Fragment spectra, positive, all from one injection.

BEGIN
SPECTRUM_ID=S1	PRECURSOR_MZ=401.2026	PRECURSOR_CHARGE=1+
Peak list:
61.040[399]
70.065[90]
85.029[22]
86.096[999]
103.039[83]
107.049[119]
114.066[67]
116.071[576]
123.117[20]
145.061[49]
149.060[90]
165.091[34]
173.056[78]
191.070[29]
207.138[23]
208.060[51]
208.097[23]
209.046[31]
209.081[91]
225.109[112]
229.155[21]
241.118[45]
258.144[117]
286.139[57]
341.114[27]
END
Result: Ion C17H29N4O7+, likely [M+H]+ of C17H28N4O7; structure open. Retention time: 131 s.
Fragment ions: 70.065: C4H8N+; 86.096: C5H12N+; 103.039: C4H7O3+; 107.049: C7H7O+; 114.066: C4H8N3O+; 116.071: C5H10NO2+; 145.061: C5H9N2O3+; 149.060: C9H9O2+; 173.056: C6H9N2O4+; 208.060: C10H10NO4+; 209.081: C11H13O4+; 241.118: C11H17N2O4+; 258.144: C11H20N3O4+; 286.139: C12H20N3O5+

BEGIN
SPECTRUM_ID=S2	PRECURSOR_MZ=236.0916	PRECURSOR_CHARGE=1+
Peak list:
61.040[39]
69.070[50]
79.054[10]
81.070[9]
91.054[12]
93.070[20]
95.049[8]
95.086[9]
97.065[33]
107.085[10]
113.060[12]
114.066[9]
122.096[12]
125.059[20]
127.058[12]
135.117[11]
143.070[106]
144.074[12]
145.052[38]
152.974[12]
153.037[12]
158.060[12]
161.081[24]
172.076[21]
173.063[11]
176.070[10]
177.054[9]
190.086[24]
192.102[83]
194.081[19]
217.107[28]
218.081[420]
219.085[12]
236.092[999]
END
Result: Ion C12H14NO4+, likely [M+H]+ of C12H13NO4; structure open. Retention time: 119 s.
Fragment ions: 69.070: C5H9+; 93.070: C7H9+; 97.065: C6H9O+; 125.059: C7H9O2+; 143.070: C7H11O3+; 172.076: C11H10NO+; 190.086: C11H12NO2+; 192.102: C11H14NO2+; 194.081: C10H12NO3+; 218.081: C12H12NO3+; 236.092: C12H14NO4+ (precursor)

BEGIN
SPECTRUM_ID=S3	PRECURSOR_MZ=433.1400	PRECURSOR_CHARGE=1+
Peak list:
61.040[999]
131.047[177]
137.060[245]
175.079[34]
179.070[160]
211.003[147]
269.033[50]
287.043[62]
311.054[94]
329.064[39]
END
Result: Unassigned. Retention time: 117 s.

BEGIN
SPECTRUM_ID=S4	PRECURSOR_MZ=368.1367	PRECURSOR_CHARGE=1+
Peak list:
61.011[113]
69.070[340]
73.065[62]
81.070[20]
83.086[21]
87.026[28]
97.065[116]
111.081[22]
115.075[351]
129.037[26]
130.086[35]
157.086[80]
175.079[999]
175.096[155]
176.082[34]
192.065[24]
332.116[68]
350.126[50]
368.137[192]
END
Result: Formula only (level 4): C14H25NO8S, [M+H]+. Retention time: 125 s.
Fragment ions: 61.011: C2H5S+; 69.070: C5H9+; 73.065: C4H9O+; 97.065: C6H9O+; 115.075: C6H11O2+; 157.086: C8H13O3+; 175.079: C8H15O2S+; 175.096: C8H15O4+; 332.116: C14H22NO6S+; 350.126: C14H24NO7S+; 368.137: C14H26NO8S+ (precursor)

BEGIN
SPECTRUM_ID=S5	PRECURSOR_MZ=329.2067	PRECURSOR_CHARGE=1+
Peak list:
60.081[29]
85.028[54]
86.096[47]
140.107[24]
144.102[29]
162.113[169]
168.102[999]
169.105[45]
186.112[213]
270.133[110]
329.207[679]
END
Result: Ion C16H29N2O5+, likely [M+H]+ of C16H28N2O5; structure open. Retention time: 122 s.
Fragment ions: 85.028: C4H5O2+; 86.096: C5H12N+; 162.113: C7H16NO3+; 168.102: C9H14NO2+; 186.112: C9H16NO3+; 270.133: C13H20NO5+; 329.207: C16H29N2O5+ (precursor)
Ranked candidates for C16H28N2O5 [M+H]+: C[N+](C)(C)CC(CC(=O)[O-])OC(=O)CCC(=O)N1CCCCC1 (in silico), p=0.18; not listed, p=0.82

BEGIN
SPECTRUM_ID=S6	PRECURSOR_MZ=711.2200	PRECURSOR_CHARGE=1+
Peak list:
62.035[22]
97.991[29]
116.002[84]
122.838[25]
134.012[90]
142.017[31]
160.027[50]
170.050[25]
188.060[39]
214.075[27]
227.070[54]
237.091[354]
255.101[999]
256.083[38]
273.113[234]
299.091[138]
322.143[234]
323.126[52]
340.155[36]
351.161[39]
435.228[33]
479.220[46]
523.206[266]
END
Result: Unknown. Retention time: 107 s.

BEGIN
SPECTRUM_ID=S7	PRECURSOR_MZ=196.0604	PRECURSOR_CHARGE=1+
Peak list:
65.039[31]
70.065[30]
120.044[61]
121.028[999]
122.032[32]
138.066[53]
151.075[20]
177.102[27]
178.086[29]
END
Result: The ion is C9H10NO4+. Retention time: 119 s.
Fragment ions: 120.044: C7H6NO+; 121.028: C7H5O2+

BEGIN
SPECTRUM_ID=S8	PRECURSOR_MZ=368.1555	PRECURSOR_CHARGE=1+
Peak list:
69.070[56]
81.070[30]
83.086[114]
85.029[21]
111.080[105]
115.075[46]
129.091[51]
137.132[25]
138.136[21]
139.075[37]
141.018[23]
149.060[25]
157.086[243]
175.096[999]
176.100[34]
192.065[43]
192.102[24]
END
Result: Ion C14H26NO10+, likely [M+NH4]+ of C14H22O10; structure open. Retention time: 129 s.
Fragment ions: 69.070: C5H9+; 83.086: C6H11+; 111.080: C7H11O+; 115.075: C6H11O2+; 129.091: C7H13O2+; 157.086: C8H13O3+; 175.096: C8H15O4+; 192.065: C10H10NO3+
Ranked candidates for C14H22O10 [M+NH4]+: O=C(O)CCCCCCC(=O)OC1OC(C(=O)O)C(O)C(O)C1O (in silico), p=0.16; not listed, p=0.84

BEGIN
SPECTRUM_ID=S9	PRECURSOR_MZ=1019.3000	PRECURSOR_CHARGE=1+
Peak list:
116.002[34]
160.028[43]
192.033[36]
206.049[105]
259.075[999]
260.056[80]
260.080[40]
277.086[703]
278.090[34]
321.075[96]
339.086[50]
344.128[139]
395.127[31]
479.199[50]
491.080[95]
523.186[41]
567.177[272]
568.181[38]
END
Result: No annotation. Retention time: 94 s.

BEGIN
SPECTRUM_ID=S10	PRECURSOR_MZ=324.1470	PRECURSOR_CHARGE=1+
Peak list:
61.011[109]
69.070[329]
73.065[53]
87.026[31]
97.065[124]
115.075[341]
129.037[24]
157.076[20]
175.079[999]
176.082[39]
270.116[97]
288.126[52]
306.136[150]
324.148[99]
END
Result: Formula C13H25NO6S ([M+H]+), rings plus double bonds: 2. No structure assigned. Retention time: 124 s.
Fragment ions: 61.011: C2H5S+; 69.070: C5H9+; 73.065: C4H9O+; 97.065: C6H9O+; 115.075: C6H11O2+; 175.079: C8H15O2S+; 270.116: C13H20NO3S+; 288.126: C13H22NO4S+; 306.136: C13H24NO5S+; 324.148: C13H26NO6S+ (precursor)

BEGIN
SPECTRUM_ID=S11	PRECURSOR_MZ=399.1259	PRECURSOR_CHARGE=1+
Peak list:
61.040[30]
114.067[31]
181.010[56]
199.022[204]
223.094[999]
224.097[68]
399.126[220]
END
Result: Ion C16H24NaO10+, likely [M+Na]+ of C16H24O10; structure open. Retention time: 102 s.
Fragment ions: 181.010: C6H6NaO5+; 199.022: C6H8NaO6+; 223.094: C10H16NaO4+; 399.126: C16H24NaO10+ (precursor)

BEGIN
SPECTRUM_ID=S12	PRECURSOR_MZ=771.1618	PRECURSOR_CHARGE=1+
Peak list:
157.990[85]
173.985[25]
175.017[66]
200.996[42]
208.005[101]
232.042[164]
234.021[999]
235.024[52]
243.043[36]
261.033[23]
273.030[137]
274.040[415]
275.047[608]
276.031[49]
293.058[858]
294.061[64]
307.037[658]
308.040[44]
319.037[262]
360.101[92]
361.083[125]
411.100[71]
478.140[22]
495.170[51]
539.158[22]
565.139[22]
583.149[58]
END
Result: No annotation. Retention time: 93 s.

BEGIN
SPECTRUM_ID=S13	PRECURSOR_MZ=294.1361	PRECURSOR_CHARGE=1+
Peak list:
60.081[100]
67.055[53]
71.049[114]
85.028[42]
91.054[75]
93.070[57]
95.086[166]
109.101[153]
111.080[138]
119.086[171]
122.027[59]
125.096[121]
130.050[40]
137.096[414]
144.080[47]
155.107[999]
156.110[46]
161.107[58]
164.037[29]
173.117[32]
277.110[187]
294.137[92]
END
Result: The ion is C12H24NO5S+. Likely class: Carboxylic acids and derivatives. Retention time: 108 s.
Fragment ions: 60.081: C3H10N+; 67.055: C5H7+; 71.049: C4H7O+; 85.028: C4H5O2+; 91.054: C7H7+; 93.070: C7H9+; 95.086: C7H11+; 109.101: C8H13+; 111.080: C7H11O+; 119.086: C9H11+; 122.027: C3H8NO2S+; 125.096: C8H13O+; 130.050: C5H8NO3+; 137.096: C9H13O+; 144.080: C10H10N+; 155.107: C9H15O2+; 277.110: C12H21O5S+; 294.137: C12H24NO5S+ (precursor)

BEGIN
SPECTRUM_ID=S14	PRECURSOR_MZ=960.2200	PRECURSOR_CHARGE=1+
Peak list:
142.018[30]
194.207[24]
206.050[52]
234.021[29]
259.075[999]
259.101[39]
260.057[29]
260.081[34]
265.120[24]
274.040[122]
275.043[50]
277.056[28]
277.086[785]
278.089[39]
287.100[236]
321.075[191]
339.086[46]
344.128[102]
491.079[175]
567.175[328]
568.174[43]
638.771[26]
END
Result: No confident match or formula. Retention time: 98 s.

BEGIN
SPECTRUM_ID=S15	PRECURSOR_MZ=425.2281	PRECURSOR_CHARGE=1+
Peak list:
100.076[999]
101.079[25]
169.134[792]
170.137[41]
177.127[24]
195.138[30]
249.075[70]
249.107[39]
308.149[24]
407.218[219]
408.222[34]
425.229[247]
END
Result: Ion C21H33N2O7+; neutral C21H32N2O7, RDBE 7; structure open. Retention time: 124 s.
Fragment ions: 100.076: C5H10NO+; 169.134: C9H17N2O+; 249.075: C13H13O5+; 407.218: C21H31N2O6+; 425.229: C21H33N2O7+ (precursor)

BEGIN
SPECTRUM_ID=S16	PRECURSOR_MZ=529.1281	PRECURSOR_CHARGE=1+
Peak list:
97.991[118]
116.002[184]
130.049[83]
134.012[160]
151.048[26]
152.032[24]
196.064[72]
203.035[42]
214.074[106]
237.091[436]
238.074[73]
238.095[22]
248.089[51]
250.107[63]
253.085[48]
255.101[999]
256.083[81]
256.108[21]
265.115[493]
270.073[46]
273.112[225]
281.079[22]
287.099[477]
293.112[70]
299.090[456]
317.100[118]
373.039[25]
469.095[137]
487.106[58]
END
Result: Unassigned. Retention time: 109 s.

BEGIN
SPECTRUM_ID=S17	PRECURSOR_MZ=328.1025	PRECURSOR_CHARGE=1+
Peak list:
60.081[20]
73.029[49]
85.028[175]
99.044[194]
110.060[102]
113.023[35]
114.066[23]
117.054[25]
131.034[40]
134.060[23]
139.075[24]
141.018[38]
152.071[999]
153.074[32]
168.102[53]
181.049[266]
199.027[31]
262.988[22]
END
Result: Level 3: C14H17NO8 | [M+H]+ | Acetaminophen glucuronide or isomer | CC(=O)Nc1ccc(OC2OC(C(=O)O)C(O)C(O)C2O)cc1. Retention time: 126 s.
Fragment ions: 73.029: C3H5O2+; 85.028: C4H5O2+; 110.060: C6H8NO+; 113.023: C5H5O3+; 131.034: C5H7O4+; 141.018: C6H5O4+; 152.071: C8H10NO2+

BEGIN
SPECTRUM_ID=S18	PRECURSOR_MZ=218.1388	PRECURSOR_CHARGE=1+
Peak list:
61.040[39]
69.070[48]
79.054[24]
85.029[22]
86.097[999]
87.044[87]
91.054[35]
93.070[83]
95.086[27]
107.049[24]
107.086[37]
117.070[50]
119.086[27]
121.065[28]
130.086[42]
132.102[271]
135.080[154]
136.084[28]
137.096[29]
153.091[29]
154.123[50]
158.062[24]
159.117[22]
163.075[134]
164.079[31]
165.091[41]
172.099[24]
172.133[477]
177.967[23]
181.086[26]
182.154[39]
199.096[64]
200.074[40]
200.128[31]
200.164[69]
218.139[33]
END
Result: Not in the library, but it fragments like C4:0 N-Acyl Leucine (CCCC(=O)NC(CC(C)C)C(=O)O) offset by +15.9949 = +O. So [M+H]+ of C10H19NO4. Treat the relationship as a lead only. Retention time: 126 s.
Fragment ions: 69.070: C5H9+; 86.097: C5H12N+; 87.044: C4H7O2+; 91.054: C7H7+; 93.070: C7H9+; 95.086: C7H11+; 107.049: C7H7O+; 107.086: C8H11+; 119.086: C9H11+; 121.065: C8H9O+; 132.102: C6H14NO2+; 135.080: C9H11O+; 137.096: C9H13O+; 153.091: C9H13O2+; 165.091: C10H13O2+; 172.133: C9H18NO2+; 218.139: C10H20NO4+ (precursor)

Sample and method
Sample origin: Homo sapiens
Instrument: Q Exactive
Preparation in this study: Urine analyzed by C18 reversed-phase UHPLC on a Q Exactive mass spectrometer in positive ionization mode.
Run details: clinical group: healthy; material: urine; method: C18 RP-UHPLC positive mode, Q Exactive
Project: SEED Grants - - Urine
Tags: GNPS, Urine, SEED Grants, Metabolomics
MassIVE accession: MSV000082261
